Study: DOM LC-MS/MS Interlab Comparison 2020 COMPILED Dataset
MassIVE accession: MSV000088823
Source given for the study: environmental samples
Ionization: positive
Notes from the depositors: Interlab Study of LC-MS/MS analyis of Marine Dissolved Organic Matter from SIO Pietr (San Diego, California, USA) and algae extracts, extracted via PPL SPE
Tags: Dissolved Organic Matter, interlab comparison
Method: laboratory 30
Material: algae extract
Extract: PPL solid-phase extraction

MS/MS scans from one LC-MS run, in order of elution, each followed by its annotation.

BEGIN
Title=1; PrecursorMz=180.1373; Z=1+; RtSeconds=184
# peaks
pic 103.0537 / 11
pic 105.0329 / 13
pic 111.9677 / 21
pic 120.0801 / 827 C8H10N+
pic 121.0641 / 46 C8H9O+
pic 121.0832 / 23
pic 131.0483 / 16
pic 134.0956 / 13
pic 152.1061 / 25
pic 162.0911 / 16
pic 162.1268 / 999 C11H16N+
pic 163.0746 / 17
pic 163.1307 / 34
pic 180.1371 / 180 C11H18NO+ precursor
END
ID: The ion is C11H18NO+.

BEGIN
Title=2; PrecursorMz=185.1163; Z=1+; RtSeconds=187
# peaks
pic 71.0488 / 29
pic 79.0538 / 11
pic 81.0695 / 18
pic 84.9592 / 62
pic 85.0643 / 999 C5H9O+
pic 86.0676 / 13
pic 93.0692 / 11
pic 105.0691 / 10
pic 107.0849 / 77 C8H11+
pic 109.0642 / 15
pic 114.9557 / 13
pic 116.9710 / 11
pic 117.9791 / 25
pic 121.1004 / 12
pic 125.0954 / 614 C8H13O+
pic 131.0848 / 30
pic 143.9958 / 11
pic 149.0953 / 130 C10H13O+
pic 162.0060 / 11
pic 167.1057 / 463 C10H15O2+
pic 185.1153 / 20 C10H17O3+ precursor
END
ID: The ion is C10H17O3+.

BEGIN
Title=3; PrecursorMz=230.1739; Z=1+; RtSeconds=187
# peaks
pic 70.0648 / 103
pic 84.9591 / 38
pic 85.0643 / 594 C5H9O+
pic 98.0957 / 29
pic 101.0227 / 24
pic 107.0849 / 37
pic 124.0750 / 14
pic 125.0954 / 224 C8H13O+
pic 130.0856 / 40
pic 131.0846 / 13
pic 149.0950 / 69 C10H13O+
pic 152.0689 / 12
pic 156.1372 / 12
pic 167.1057 / 999 C10H15O2+
pic 170.0803 / 54
pic 174.8994 / 14
pic 184.0959 / 14
pic 185.1161 / 389 C10H17O3+
pic 188.0924 / 22
pic 192.9099 / 13
pic 195.1007 / 25
pic 198.0752 / 31
pic 212.0901 / 229
pic 212.1241 / 11
pic 216.0887 / 47
pic 230.1737 / 87 C12H24NO3+ precursor
END
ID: The ion is C12H24NO3+.

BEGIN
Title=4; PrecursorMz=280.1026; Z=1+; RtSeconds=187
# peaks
pic 82.9442 / 20
pic 84.9594 / 44
pic 113.0227 / 94 C5H5O3+
pic 136.0611 / 297 C5H6N5+
pic 145.0482 / 25
pic 147.0909 / 131 C9H11N2+
pic 148.0945 / 214
pic 160.0611 / 11
pic 178.0711 / 10
pic 178.0854 / 10
pic 182.9065 / 24
pic 188.0557 / 755 C8H6N5O+
pic 200.9174 / 83
pic 203.1172 / 11
pic 204.1196 / 39
pic 206.0657 / 141 C8H8N5O2+
pic 216.0494 / 19
pic 216.9476 / 25
pic 218.9277 / 38
pic 220.0815 / 421 C9H10N5O2+
pic 220.1666 / 11
pic 228.9120 / 70
pic 230.0794 / 10
pic 234.1473 / 21
pic 234.9587 / 23
pic 244.1307 / 29
pic 246.9216 / 28
pic 248.0755 / 127 C10H10N5O3+
pic 248.1084 / 99
pic 256.8818 / 12
pic 256.9063 / 83
pic 262.1051 / 91
pic 262.1417 / 130
pic 262.1787 / 35
pic 274.9183 / 43
pic 280.1018 / 999 C11H14N5O4+ precursor
END
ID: Likely formula C11H13N5O4 ([M+H]+, ion C11H14N5O4+). Likely class: Carboxylic acids and derivatives.
Structure candidates for C11H13N5O4 [M+H]+, most likely first: COC(=O)CC(Nc1ncnc2nc[nH]c12)C(=O)OC (in silico) 0.17; something else 0.83

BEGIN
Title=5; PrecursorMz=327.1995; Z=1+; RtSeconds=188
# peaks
pic 73.0644 / 10
pic 87.0435 / 27
pic 89.0591 / 999 C4H9O2+
pic 107.0696 / 17
pic 133.0851 / 510 C6H13O3+
pic 177.1110 / 105 C8H17O4+
pic 239.1473 / 14
pic 277.1166 / 12
pic 283.1741 / 17
pic 309.1418 / 11
END
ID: The ion is C14H31O8+. Likely class: Organooxygen compounds.

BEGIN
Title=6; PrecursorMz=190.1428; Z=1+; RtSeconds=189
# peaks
pic 55.0543 / 33
pic 60.0443 / 57 C2H6NO+
pic 67.0539 / 29
pic 70.0648 / 141 C4H8N+
pic 81.0694 / 459 C6H9+
pic 88.0388 / 147 C3H6NO2+
pic 95.0850 / 700 C7H11+
pic 98.0959 / 943 C6H12N+
pic 99.0799 / 47 C6H11O+
pic 102.0544 / 508 C4H8NO2+
pic 105.9624 / 39
pic 109.1007 / 61 C8H13+
pic 112.1114 / 167 C7H14N+
pic 116.1063 / 956 C6H14NO+
pic 116.9651 / 36
pic 117.1096 / 21
pic 123.0434 / 59
pic 123.0797 / 825 C8H11O+
pic 124.0834 / 25
pic 126.1270 / 197 C8H16N+
pic 127.0746 / 39
pic 130.1220 / 27
pic 139.9815 / 78
pic 140.1062 / 326 C8H14NO+
pic 141.0901 / 79 C8H13O2+
pic 144.1375 / 216 C8H18NO+
pic 155.0697 / 47
pic 155.1057 / 493 C9H15O2+
pic 158.0591 / 59
pic 158.1164 / 66 C8H16NO2+
pic 166.9791 / 27
pic 167.9760 / 181
pic 172.1322 / 999 C9H18NO2+
pic 173.0799 / 67
pic 173.1364 / 25
pic 190.1425 / 511 C9H20NO3+ precursor
END
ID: Likely formula C9H19NO3 ([M+H]+, ion C9H20NO3+).

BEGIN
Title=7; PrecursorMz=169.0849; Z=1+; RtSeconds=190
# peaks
pic 67.0540 / 37
pic 69.0694 / 10
pic 71.0488 / 19
pic 79.0538 / 24
pic 81.0694 / 132 C6H9+
pic 83.0486 / 20
pic 86.9552 / 38
pic 86.9633 / 20
pic 91.0538 / 14
pic 95.0485 / 17
pic 95.0849 / 40
pic 99.0435 / 28
pic 105.0692 / 21
pic 107.0849 / 62 C8H11+
pic 109.0642 / 999 C7H9O+
pic 109.1006 / 34
pic 110.0594 / 16
pic 110.0676 / 17
pic 111.0434 / 524 C6H7O2+
pic 123.0797 / 303 C8H11O+
pic 123.1160 / 50
pic 127.0747 / 18
pic 128.0185 / 37
pic 133.1004 / 11
pic 137.1064 / 12
pic 141.0902 / 27
pic 146.0290 / 41
pic 151.0745 / 324 C9H11O2+
pic 151.1106 / 11
pic 151.1223 / 48
pic 169.0852 / 32 C9H13O3+ precursor
END
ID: The ion is C9H13O3+.

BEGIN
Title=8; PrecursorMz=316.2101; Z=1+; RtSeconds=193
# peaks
pic 62.0599 / 55 C2H8NO+
pic 81.0694 / 54 C6H9+
pic 84.0803 / 27
pic 102.0908 / 999 C5H12NO+
pic 115.0384 / 34
pic 123.1161 / 232 C9H15+
pic 128.1062 / 38
pic 133.0486 / 17
pic 142.1221 / 10
pic 184.1685 / 16
pic 316.2106 / 521 C16H30NO5+ precursor
END
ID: Likely formula C16H29NO5 ([M+H]+, ion C16H30NO5+). Likely class: Fatty Acyls.
Structure candidates for C16H29NO5 [M+H]+, most likely first: COC(=O)CCC(=O)OCCN1C(C)(C)CC(O)CC1(C)C 0.10; CC1(C)CC(OC(=O)CCCC(=O)O)CC(C)(C)N1CCO (in silico) 0.03; COC(=O)CCC(=O)OC1CC(C)(C)N(CCO)C(C)(C)C1 (in silico) 0.03; something else 0.84

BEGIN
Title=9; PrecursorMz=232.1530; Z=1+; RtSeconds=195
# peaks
pic 84.0439 / 22
pic 84.9592 / 68
pic 85.0644 / 21
pic 95.0847 / 24
pic 109.1005 / 58 C8H13+
pic 119.0848 / 31
pic 130.0491 / 53 C5H8NO3+
pic 133.1002 / 45 C10H13+
pic 137.0954 / 48 C9H13O+
pic 140.1065 / 35
pic 148.0598 / 31
pic 151.1110 / 37
pic 154.1217 / 277 C9H16NO+
pic 155.0693 / 18
pic 158.1166 / 177 C8H16NO2+
pic 158.9268 / 18
pic 165.0901 / 40
pic 168.1373 / 18
pic 172.1321 / 999 C9H18NO2+
pic 174.0906 / 18
pic 174.1272 / 19
pic 176.9368 / 21
pic 179.1057 / 32
pic 190.9431 / 69
pic 196.1320 / 89 C11H18NO2+
pic 197.1160 / 27
pic 204.9324 / 24
pic 208.9536 / 558
pic 209.0750 / 43
pic 214.1246 / 31
pic 214.1418 / 18
pic 214.1586 / 17
pic 215.0793 / 77
pic 215.1258 / 18
pic 226.9641 / 171
pic 232.1528 / 444 C11H22NO4+ precursor
END
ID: The ion is C11H22NO4+.

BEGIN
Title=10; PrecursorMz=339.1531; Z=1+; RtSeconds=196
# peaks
pic 84.0439 / 298 C4H6NO+
pic 116.0698 / 33
pic 119.0483 / 104 C8H7O+
pic 136.0750 / 759 C8H10NO+
pic 137.0590 / 392 C8H9O2+
pic 144.0646 / 154 C6H10NO3+
pic 147.0433 / 131 C9H7O2+
pic 179.0692 / 955 C10H11O3+
pic 196.0957 / 999 C10H14NO3+
pic 202.0849 / 60 C12H12NO2+
pic 234.1113 / 16
pic 262.1059 / 58 C14H16NO4+
pic 322.1265 / 108 C16H20NO6+
pic 339.1527 / 109 C16H23N2O6+ precursor
END
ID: Likely formula C16H22N2O6 ([M+H]+, ion C16H23N2O6+). Likely class: Carboxylic acids and derivatives.
Structure candidates for C16H22N2O6 [M+H]+, most likely first: COC(=O)C(N)CCC(=O)NC(Cc1ccc(O)cc1)C(=O)OC 0.56; something else 0.44

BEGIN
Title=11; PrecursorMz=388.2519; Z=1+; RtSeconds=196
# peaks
pic 73.0644 / 11
pic 87.0435 / 33
pic 89.0591 / 999 C4H9O2+ (*CCOCCO)
pic 107.0696 / 12
pic 127.0316 / 10
pic 130.0856 / 11
pic 131.0696 / 16
pic 133.0852 / 604 C6H13O3+ (*CCOCCOCCO)
pic 177.1111 / 204 C8H17O4+ (*CCOCCOCCOCCO)
pic 221.1365 / 26
pic 239.1468 / 12
pic 283.1735 / 27
pic 327.1998 / 31
pic 344.1990 / 13
pic 371.2256 / 260 C16H35O9+
END
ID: Best structure, with high confidence: Octaethylene glycol, OCCOCCOCCOCCOCCOCCOCCOCCO (C16H34O9, [M+NH4]+). Likely class: Organooxygen compounds.
Structure candidates for C16H34O9 [M+NH4]+, most likely first: Octaethylene glycol, OCCOCCOCCOCCOCCOCCOCCOCCO 0.91; something else 0.09

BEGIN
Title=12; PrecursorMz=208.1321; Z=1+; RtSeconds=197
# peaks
pic 84.9592 / 14
pic 92.0490 / 10
pic 106.0643 / 6
pic 125.9854 / 5
pic 136.1113 / 14 C9H14N+
pic 148.1111 / 30 C10H14N+
pic 149.0590 / 9
pic 162.1267 / 12 C11H16N+
pic 176.1059 / 113 C11H14NO+
pic 184.9681 / 23
pic 190.0865 / 7
pic 190.1215 / 250 C12H16NO+
pic 190.1571 / 14
pic 191.1262 / 11
pic 208.1320 / 999 C12H18NO2+ precursor
END
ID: The ion is C12H18NO2+.
